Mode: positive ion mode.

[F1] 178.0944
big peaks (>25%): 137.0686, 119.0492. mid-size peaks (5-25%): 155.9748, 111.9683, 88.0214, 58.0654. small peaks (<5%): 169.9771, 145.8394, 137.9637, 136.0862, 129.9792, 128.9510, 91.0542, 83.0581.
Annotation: Unassigned. Observed at 8.0 min.

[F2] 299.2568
big peaks (>25%): 123.1167 [C9H15+ loss of C9H20O3], 111.1168 [C8H15+ loss of C10H20O3], 109.1012 [C8H13+ loss of C10H22O3], 99.0804 [C6H11O+], 97.1012 [C7H13+], 95.0855 [C7H11+], 83.0855 [C6H11+], 81.0699 [C6H9+], 71.0856 [C5H11+], 71.0492 [C4H7O+], 69.0700 [C5H9+], 67.0544 [C5H7+], 57.0702 [C4H9+]. mid-size peaks (5-25%): 137.1324 [C10H17+ loss of C8H18O3].
Annotation: Ion formula C18H35O3+; adduct and structure open. Observed at 7.8 min.

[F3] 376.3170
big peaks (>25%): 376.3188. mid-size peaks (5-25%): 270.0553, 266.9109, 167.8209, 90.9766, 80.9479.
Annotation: Not annotated. Observed at 8.1 min.

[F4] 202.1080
big peaks (>25%): 202.1086 [C10H12N5+ (precursor)], 161.0821 [C8H9N4+ loss of C2H3N]. mid-size peaks (5-25%): 179.0927, 160.0740, 120.0556 [C6H6N3+ loss of C4H6N2], 119.9569. small peaks (<5%): 175.0978, 162.0899, 160.0867, 138.0664, 134.0713 [C7H8N3+ loss of C3H4N2], 121.0634, 93.0450, 79.0291.
Annotation: Ion formula C10H12N5+; adduct and structure open. Observed at 8.5 min.

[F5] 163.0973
big peaks (>25%): 163.0978 [C8H11N4+ (precursor)], 122.0713 [C6H8N3+ loss of C2H3N], 81.0447 [C4H5N2+ loss of C4H6N2], 54.0342 [C3H4N+ loss of C5H7N3]. mid-size peaks (5-25%): 140.0818, 136.0870 [C7H10N3+ loss of HCN], 123.0791 [C6H9N3+•], 121.0948, 121.0639, 98.0711 [C4H8N3+ loss of C4H3N], 82.0525. small peaks (<5%): 120.0555 [C6H6N3+ loss of C2H5N], 97.0762, 95.0603 [C5H7N2+ loss of C3H4N2].
Annotation: Ion formula C8H11N4+; adduct and structure open. Observed at 8.5 min.

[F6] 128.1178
big peaks (>25%): 111.0917 [C6H11N2+ loss of NH3], 70.0652 [C4H8N+ loss of C2H6N2]. mid-size peaks (5-25%): 128.1181 [C6H14N3+ (precursor)], 88.0757, 85.0761 [C4H9N2+ loss of C2H5N], 59.0607 [C2H7N2+ loss of C4H7N]. small peaks (<5%): 112.0949, 97.0762, 86.0966, 86.0599, 84.0809, 83.0602, 58.0655, 56.0499.
Annotation: Ion formula C6H14N3+; adduct and structure open. Observed at 8.5 min.
Structure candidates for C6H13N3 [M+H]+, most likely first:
2-(2-methyl-4,5-dihydroimidazol-1-yl)ethanamine, CC1=NCCN1CCN: 0.23
(2-methyl-1,4,5,6-tetrahydropyrimidin-6-yl)methanamine, CC1=NCCC(CN)N1: 0.12
something else: 0.65

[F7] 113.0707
big peaks (>25%): 113.0709 [C5H9N2O+ (precursor)], 83.0603 [C4H7N2+ loss of CH2O]. mid-size peaks (5-25%): 70.0652 [C4H8N+ loss of HNCO], 54.0342 [C3H4N+ loss of C2H5NO]. small peaks (<5%): 96.0807, 95.0603 [C5H7N2+ loss of H2O], 85.0760, 72.0808, 72.0444, 71.0604 [C3H7N2+ loss of C2H2O], 68.0494, 58.0654, 56.0498.
Annotation: Ion formula C5H9N2O+; adduct and structure open. Observed at 8.6 min.

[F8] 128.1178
big peaks (>25%): 111.0917 [C6H11N2+ loss of NH3], 88.0757, 70.0652 [C4H8N+ loss of C2H6N2]. mid-size peaks (5-25%): 128.1182 [C6H14N3+ (precursor)], 85.0761 [C4H9N2+ loss of C2H5N], 59.0606 [C2H7N2+ loss of C4H7N]. small peaks (<5%): 86.0965, 86.0713, 86.0601, 84.0809, 83.0603, 72.0809, 68.0496, 58.0655.
Annotation: Ion formula C6H14N3+; adduct and structure open. Observed at 8.4 min.
Structure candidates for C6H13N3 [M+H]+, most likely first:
2-(2-methyl-4,5-dihydroimidazol-1-yl)ethanamine, CC1=NCCN1CCN: 0.10
something else: 0.90

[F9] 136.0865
big peaks (>25%): 136.0869 [C7H10N3+ (precursor)], 95.0603 [C5H7N2+ loss of C2H3N]. mid-size peaks (5-25%): 134.0712, 109.0761 [C6H9N2+ loss of HCN], 96.0682, 93.0447 [C5H5N2+ loss of C2H5N], 68.0496 [C4H6N+ loss of C3H4N2], 54.0342 [C3H4N+ loss of C4H6N2]. small peaks (<5%): 120.0557 [C6H6N3+ loss of CH4], 108.0682 [C6H8N2+•], 108.0557 [C5H6N3+ loss of C2H4], 96.0555 [C4H6N3+ loss of C3H4], 94.0526 [C5H6N2+•], 81.0447 [C4H5N2+ loss of C3H5N].
Annotation: Ion formula C7H10N3+; adduct and structure open. Observed at 8.6 min.

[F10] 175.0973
big peaks (>25%): 175.0977 [C9H11N4+ (precursor)], 135.0791 [C7H9N3+•], 134.0713 [C7H8N3+ loss of C2H3N]. mid-size peaks (5-25%): 148.0868 [C8H10N3+ loss of HCN], 135.0031, 133.0634 [C7H7N3+•], 133.0509 [C6H5N4+ loss of C3H6], 132.0806, 122.0715 [C6H8N3+ loss of C3H3N], 111.0554, 107.0601 [C6H7N2+ loss of C3H4N2], 93.0447 [C5H5N2+ loss of C4H6N2], 83.0603 [C4H7N2+ loss of C5H4N2]. small peaks (<5%): 120.0558 [C6H6N3+ loss of C3H5N].
Annotation: Ion formula C9H11N4+; adduct and structure open. Observed at 8.4 min.

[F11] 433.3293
big peaks (>25%): 273.2209 [C19H29O+ loss of C8H16O3], 255.2104 [C19H27+ loss of C8H18O4]. mid-size peaks (5-25%): 415.3195 [C27H43O3+ loss of H2O], 357.2764, 113.0597 [C6H9O2+]. small peaks (<5%): 433.3329 [C27H45O4+ (precursor)], 397.3113, 161.1323, 159.1164, 147.1169, 145.1012, 90.9768, 85.0648, 80.9479.
Annotation: Ion formula C27H45O4+; adduct and structure open. Observed at 8.2 min.

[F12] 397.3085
big peaks (>25%): 397.3102 [C27H41O2+ (precursor)], 255.2105 [C19H27+ loss of C8H14O2], 85.0648 [C5H9O+]. mid-size peaks (5-25%): 379.2980, 283.2396, 173.1330 [C13H17+], 159.1168 [C12H15+], 149.1325 [C11H17+], 147.1169 [C11H15+], 145.1013 [C11H13+], 121.1013 [C9H13+], 119.0855 [C9H11+], 113.0595 [C6H9O2+], 81.0700 [C6H9+].
Annotation: Ion formula C27H41O2+; adduct and structure open. Observed at 8.2 min.

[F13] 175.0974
big peaks (>25%): 175.0978 [C9H11N4+ (precursor)], 135.0789 [C7H9N3+•], 134.0712 [C7H8N3+ loss of C2H3N]. mid-size peaks (5-25%): 148.0873 [C8H10N3+ loss of HCN], 133.0633 [C7H7N3+•], 111.0552, 107.0604 [C6H7N2+ loss of C3H4N2], 93.0447 [C5H5N2+ loss of C4H6N2], 83.0604 [C4H7N2+ loss of C5H4N2]. small peaks (<5%): 147.0665 [C7H7N4+ loss of C2H4], 133.0506 [C6H5N4+ loss of C3H6], 132.0810, 120.0558 [C6H6N3+ loss of C3H5N], 81.0446 [C4H5N2+ loss of C5H6N2].
Annotation: Ion formula C9H11N4+; adduct and structure open. Observed at 8.5 min.

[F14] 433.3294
big peaks (>25%): 273.2210 [C19H29O+ loss of C8H16O3], 255.2106 [C19H27+ loss of C8H18O4]. mid-size peaks (5-25%): 415.3179, 357.2777 [C24H37O2+ loss of C3H8O2], 90.9768. small peaks (<5%): 272.2079, 228.7790, 184.8887, 173.1324, 161.1330, 147.1164, 113.0596, 85.0649, 80.9478.
Annotation: Ion formula C27H45O4+; adduct and structure open. Observed at 8.1 min.

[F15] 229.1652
big peaks (>25%): 115.0866 [C5H11N2O+ loss of C5H10N2O]. mid-size peaks (5-25%): 165.9624, 164.9845, 164.9661, 163.9656, 136.8729, 119.9755, 116.9519, 95.8864, 79.0251. small peaks (<5%): 84.0440 [C4H6NO+ loss of C6H15N3O].
Annotation: Ion formula C10H21N4O2+; adduct and structure open. Observed at 7.9 min.

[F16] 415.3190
big peaks (>25%): 273.2209 [C19H29O+ loss of C8H14O2], 255.2104 [C19H27+ loss of C8H16O3]. mid-size peaks (5-25%): 415.3208 [C27H43O3+ (precursor)], 161.1322 [C12H17+], 147.1169 [C11H15+]. small peaks (<5%): 397.3104, 357.2774, 173.1326 [C13H17+], 159.1167 [C12H15+], 145.1009, 121.1010, 113.0596 [C6H9O2+], 85.0648 [C5H9O+], 60.0447.
Annotation: Ion formula C27H43O3+; adduct and structure open. Observed at 8.0 min.

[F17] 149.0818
big peaks (>25%): 149.0822 [C7H9N4+ (precursor)], 108.0682 [C6H8N2+•], 67.0292 [C3H3N2+ loss of C4H6N2]. mid-size peaks (5-25%): 122.0713 [C6H8N3+ loss of HCN], 109.0761 [C6H9N2+ loss of CN2], 108.0559 [C5H6N3+ loss of C2H3N], 107.0603 [C6H7N2+ loss of CH2N2], 81.0447 [C4H5N2+ loss of C3H4N2], 66.0341 [C4H4N+ loss of C3H5N3]. small peaks (<5%): 140.0815, 123.9644, 121.0761, 109.0634, 68.0496.
Annotation: Ion formula C7H9N4+; adduct and structure open. Observed at 8.6 min.

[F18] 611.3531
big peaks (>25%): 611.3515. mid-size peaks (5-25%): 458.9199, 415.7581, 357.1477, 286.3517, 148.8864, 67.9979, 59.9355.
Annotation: No confident match or formula. Observed at 7.8 min.

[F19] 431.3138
big peaks (>25%): 271.2053 [C19H27O+ loss of C8H16O3]. mid-size peaks (5-25%): 413.3044 [C27H41O3+ loss of H2O], 355.2628 [C24H35O2+ loss of C3H8O2], 253.1948 [C19H25+ loss of C8H18O4], 113.0597 [C6H9O2+]. small peaks (<5%): 431.3146 [C27H43O4+ (precursor)], 395.2937, 283.2411, 201.1638, 161.1324 [C12H17+], 159.1170, 95.0857, 95.0492, 85.0648 [C5H9O+].
Annotation: Ion formula C27H43O4+; adduct and structure open. Observed at 7.9 min.

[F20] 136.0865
big peaks (>25%): 136.0869 [C7H10N3+ (precursor)], 95.0603 [C5H7N2+ loss of C2H3N]. mid-size peaks (5-25%): 134.0712, 109.0761 [C6H9N2+ loss of HCN], 96.0682, 68.0496 [C4H6N+ loss of C3H4N2]. small peaks (<5%): 120.0555 [C6H6N3+ loss of CH4], 108.0681 [C6H8N2+•], 108.0557 [C5H6N3+ loss of C2H4], 96.0556 [C4H6N3+ loss of C3H4], 94.0525, 93.0448 [C5H5N2+ loss of C2H5N], 81.0446 [C4H5N2+ loss of C3H5N], 54.0342 [C3H4N+ loss of C4H6N2].
Annotation: Ion formula C7H10N3+; adduct and structure open. Observed at 8.5 min.

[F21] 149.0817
big peaks (>25%): 149.0820 [C7H9N4+ (precursor)], 108.0559 [C5H6N3+ loss of C2H3N], 67.0292 [C3H3N2+ loss of C4H6N2]. mid-size peaks (5-25%): 123.9646, 122.0713 [C6H8N3+ loss of HCN], 109.0762 [C6H9N2+ loss of CN2], 108.0682 [C6H8N2+•], 107.0603 [C6H7N2+ loss of CH2N2], 81.0448 [C4H5N2+ loss of C3H4N2], 66.0339 [C4H4N+ loss of C3H5N3]. small peaks (<5%): 140.0815, 125.0709, 95.0603, 68.0497.
Annotation: Ion formula C7H9N4+; adduct and structure open. Observed at 8.5 min.

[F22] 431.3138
big peaks (>25%): 271.2053 [C19H27O+ loss of C8H16O3]. mid-size peaks (5-25%): 413.3043 [C27H41O3+ loss of H2O], 355.2626 [C24H35O2+ loss of C3H8O2], 253.1948 [C19H25+ loss of C8H18O4], 113.0596 [C6H9O2+]. small peaks (<5%): 431.3167 [C27H43O4+ (precursor)], 201.1635, 161.1324 [C12H17+], 159.1167, 158.9639, 95.0855, 95.0491, 90.9767, 85.0647 [C5H9O+].
Annotation: Ion formula C27H43O4+; adduct and structure open. Observed at 8.3 min.

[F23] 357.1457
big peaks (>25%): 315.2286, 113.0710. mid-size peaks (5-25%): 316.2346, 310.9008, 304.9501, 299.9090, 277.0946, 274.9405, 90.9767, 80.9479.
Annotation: Not annotated. Observed at 8.1 min.

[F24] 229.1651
big peaks (>25%): 164.9847, 163.9653, 115.0866 [C5H11N2O+ loss of C5H10N2O]. mid-size peaks (5-25%): 188.0011, 165.9622, 119.9751, 118.9502, 116.9518, 63.0407, 61.9168.
Annotation: Ion formula C10H21N4O2+; adduct and structure open. Observed at 7.8 min.

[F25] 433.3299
big peaks (>25%): 273.2210 [C19H29O+ loss of C8H16O3], 255.2104 [C19H27+ loss of C8H18O4]. mid-size peaks (5-25%): 415.3205 [C27H43O3+ loss of H2O], 357.2772, 113.0595 [C6H9O2+]. small peaks (<5%): 199.1485, 184.8896, 161.1330, 159.1164, 147.1167, 121.1014, 90.9766, 85.0649 [C5H9O+], 80.9479.
Annotation: Ion formula C27H45O4+; adduct and structure open. Observed at 8.2 min.

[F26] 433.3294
big peaks (>25%): 273.2210 [C19H29O+ loss of C8H16O3], 255.2105 [C19H27+ loss of C8H18O4]. mid-size peaks (5-25%): 415.3203 [C27H43O3+ loss of H2O]. small peaks (<5%): 433.3300 [C27H45O4+ (precursor)], 357.2783 [C24H37O2+ loss of C3H8O2], 184.8889, 163.1120, 161.1325, 147.1167, 113.0599, 90.9765, 85.0648, 80.9478.
Annotation: Ion formula C27H45O4+; adduct and structure open. Observed at 8.4 min.

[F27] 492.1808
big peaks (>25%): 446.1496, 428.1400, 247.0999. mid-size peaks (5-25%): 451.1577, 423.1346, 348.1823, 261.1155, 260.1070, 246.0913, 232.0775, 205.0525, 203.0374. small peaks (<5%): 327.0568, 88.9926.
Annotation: Unassigned. Observed at 7.8 min.

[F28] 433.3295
big peaks (>25%): 273.2208 [C19H29O+ loss of C8H16O3], 255.2103 [C19H27+ loss of C8H18O4]. mid-size peaks (5-25%): 415.3202 [C27H43O3+ loss of H2O], 357.2782 [C24H37O2+ loss of C3H8O2]. small peaks (<5%): 433.3309 [C27H45O4+ (precursor)], 397.3087, 173.1322, 161.1324, 159.1169, 147.1168, 143.1064, 121.1009, 113.0596, 85.0648.
Annotation: Ion formula C27H45O4+; adduct and structure open. Observed at 8.0 min.

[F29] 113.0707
big peaks (>25%): 113.0709 [C5H9N2O+ (precursor)]. mid-size peaks (5-25%): 85.0760 [C4H9N2+ loss of CO], 83.0604 [C4H7N2+ loss of CH2O], 71.0604 [C3H7N2+ loss of C2H2O], 56.0498 [C3H6N+ loss of C2H3NO]. small peaks (<5%): 96.0807, 95.0603 [C5H7N2+ loss of H2O], 91.0011, 89.0020, 72.0444 [C3H6NO+ loss of C2H3N], 70.0652 [C4H8N+ loss of HNCO], 70.0525, 69.0336 [C4H5O+ loss of CH4N2], 54.0342 [C3H4N+ loss of C2H5NO].
Annotation: Ion formula C5H9N2O+; adduct and structure open. Observed at 7.9 min.

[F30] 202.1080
big peaks (>25%): 202.1085 [C10H12N5+ (precursor)], 161.0822 [C8H9N4+ loss of C2H3N], 120.0557 [C6H6N3+ loss of C4H6N2]. mid-size peaks (5-25%): 179.0925, 160.0745 [C8H8N4+•], 138.0663. small peaks (<5%): 175.0974, 162.0900, 159.0667, 134.0715 [C7H8N3+ loss of C3H4N2], 121.0635, 119.9575, 115.0865, 93.0448 [C5H5N2+ loss of C5H7N3].
Annotation: Ion formula C10H12N5+; adduct and structure open. Observed at 8.6 min.

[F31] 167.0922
big peaks (>25%): 125.0822 [C5H9N4+ loss of C2H2O]. mid-size peaks (5-25%): 167.0924 [C7H11N4O+ (precursor)], 150.1026, 135.0379, 131.9740, 126.1024, 125.9723, 124.0869 [C6H10N3+ loss of HNCO], 115.0866, 113.9635, 113.0710 [C5H9N2O+ loss of C2H2N2], 109.0761 [C6H9N2+ loss of CH2N2O]. small peaks (<5%): 126.0661, 59.0607.
Annotation: Likely formula C7H10N4O ([M+H]+, ion C7H11N4O+). Observed at 8.5 min.
Structure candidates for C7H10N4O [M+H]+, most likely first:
CC(=O)Nc1nc(C)nc(C)n1 (in silico): 0.06
CC(=O)Nc1nnc(C)c(C)n1 (in silico): 0.05
N-[6-(methylamino)pyrimidin-4-yl]acetamide, CNc1cc(NC(C)=O)ncn1: 0.04
something else: 0.85

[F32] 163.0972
big peaks (>25%): 163.0978 [C8H11N4+ (precursor)], 122.0713 [C6H8N3+ loss of C2H3N], 81.0447 [C4H5N2+ loss of C4H6N2], 54.0342 [C3H4N+ loss of C5H7N3]. mid-size peaks (5-25%): 140.0818, 136.0870 [C7H10N3+ loss of HCN], 123.0792 [C6H9N3+•], 121.0949, 121.0637, 120.0555 [C6H6N3+ loss of C2H5N], 105.0334, 98.0712 [C4H8N3+ loss of C4H3N], 95.0604 [C5H7N2+ loss of C3H4N2], 82.0526.
Annotation: Ion formula C8H11N4+; adduct and structure open. Observed at 8.4 min.

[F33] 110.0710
big peaks (>25%): 110.0713 [C5H8N3+ (precursor)], 69.0448 [C3H5N2+ loss of C2H3N]. mid-size peaks (5-25%): 87.0040, 83.0602 [C4H7N2+ loss of HCN], 70.0653 [C4H8N+ loss of CN2], 68.0496 [C4H6N+ loss of CH2N2]. small peaks (<5%): 96.0093, 93.0449 [C5H5N2+ loss of NH3], 82.0653, 81.0446 [C4H5N2+ loss of CH3N], 56.0498 [C3H6N+ loss of C2H2N2], 54.0342, 50.9875.
Annotation: Ion formula C5H8N3+; adduct and structure open. Observed at 8.6 min.

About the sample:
Organism: Ceratotherium simum
MS platform: Q Exactive
Sample metadata: method: LC-MS/MS, Q Exactive, DDA; material: feces; extract: 50% methanol
Data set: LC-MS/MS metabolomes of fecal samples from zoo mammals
